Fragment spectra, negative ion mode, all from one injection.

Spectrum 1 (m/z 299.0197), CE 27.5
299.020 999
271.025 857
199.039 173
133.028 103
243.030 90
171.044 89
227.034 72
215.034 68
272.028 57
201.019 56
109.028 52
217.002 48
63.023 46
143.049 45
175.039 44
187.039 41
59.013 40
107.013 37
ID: C15H7O7-; most likely C15H8O7 as [M-H]-. No structure assigned. Class: Isoflavonoids.
Candidates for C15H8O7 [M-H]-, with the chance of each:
  O=c1c2c(O)cc(O)cc2oc2oc3cc(O)c(O)cc3c12 (in silico), p=12%
  Demethylwedelolactone, O=c1oc2cc(O)cc(O)c2c2oc3cc(O)c(O)cc3c12, p=5%
  Isodemethylwedelolactone, O=c1oc2c(O)cc(O)cc2c2oc3cc(O)c(O)cc3c12, p=4%
  not listed, p=79%
Peak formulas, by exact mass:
  299.020 C15H7O7- (precursor)
  243.030 C13H7O5- (C2O2 lost)
  215.034 C12H7O4- (C3O3 lost)
  199.039 C12H7O3- (C3O4 lost)

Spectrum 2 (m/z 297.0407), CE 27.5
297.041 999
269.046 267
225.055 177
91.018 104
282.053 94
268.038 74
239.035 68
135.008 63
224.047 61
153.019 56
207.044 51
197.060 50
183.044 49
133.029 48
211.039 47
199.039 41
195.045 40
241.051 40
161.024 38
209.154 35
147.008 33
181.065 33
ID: Ion formula C16H9O6-; adduct and structure open. Class: Isoflavonoids.
Peak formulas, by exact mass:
  297.041 C16H9O6- (precursor)
  269.046 C15H9O5- (CO lost)
  268.038 C15H8O5-•
  241.051 C14H9O4- (C2O2 lost)
  225.055 C14H9O3- (C2O3 lost)
  224.047 C14H8O3-•
  211.039 C13H7O3- (C3H2O3 lost)
  199.039 C12H7O3- (C4H2O3 lost)
  197.060 C13H9O2- (C3O4 lost)
  195.045 C13H7O2- (C3H2O4 lost)
  183.044 C12H7O2- (C4H2O4 lost)
  181.065 C13H9O- (C3O5 lost)
  161.024 C9H5O3- (C7H4O3 lost)
  133.029 C8H5O2- (C8H4O4 lost)

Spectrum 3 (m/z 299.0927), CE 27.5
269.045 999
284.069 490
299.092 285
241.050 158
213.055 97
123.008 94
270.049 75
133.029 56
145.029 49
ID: C17H15O5-; most likely C17H16O5 as [M-H]-. No structure assigned.
Peak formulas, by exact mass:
  299.092 C17H15O5- (precursor)
  284.069 C16H12O5-•
  269.045 C15H9O5- (C2H6 lost)
  241.050 C14H9O4- (C3H6O lost)
  213.055 C13H9O3- (C4H6O2 lost)
  133.029 C8H5O2- (C9H10O3 lost)

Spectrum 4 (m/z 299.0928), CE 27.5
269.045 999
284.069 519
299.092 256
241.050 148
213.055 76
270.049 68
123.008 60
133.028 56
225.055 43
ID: C17H15O5-; most likely C17H16O5 as [M-H]-. No structure assigned.
Peak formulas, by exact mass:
  299.092 C17H15O5- (precursor)
  284.069 C16H12O5-•
  269.045 C15H9O5- (C2H6 lost)
  241.050 C14H9O4- (C3H6O lost)
  225.055 C14H9O3- (C3H6O2 lost)
  213.055 C13H9O3- (C4H6O2 lost)

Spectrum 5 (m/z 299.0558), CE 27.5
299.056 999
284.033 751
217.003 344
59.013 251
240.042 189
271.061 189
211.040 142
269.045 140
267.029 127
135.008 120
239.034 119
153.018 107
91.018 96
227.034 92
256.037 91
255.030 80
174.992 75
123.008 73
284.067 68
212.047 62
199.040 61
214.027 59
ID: Ion formula C16H11O6-; adduct and structure open.
Peak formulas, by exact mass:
  299.056 C16H11O6- (precursor)
  284.033 C15H8O6-•
  271.061 C15H11O5- (CO lost)
  269.045 C15H9O5- (CH2O lost)
  256.037 C14H8O5-•
  240.042 C14H8O4-•
  227.034 C13H7O4- (C3H4O2 lost)
  211.040 C13H7O3- (C3H4O3 lost)
  199.040 C12H7O3- (C4H4O3 lost)
  153.018 C7H5O4- (C9H6O2 lost)

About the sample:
Organism listed for the study: Indigofera bungeana
Mass spectrometer: Q Exactive
Dataset: Reference metabolome of Indigofera bungeana, several tissues, redundant spectra removed
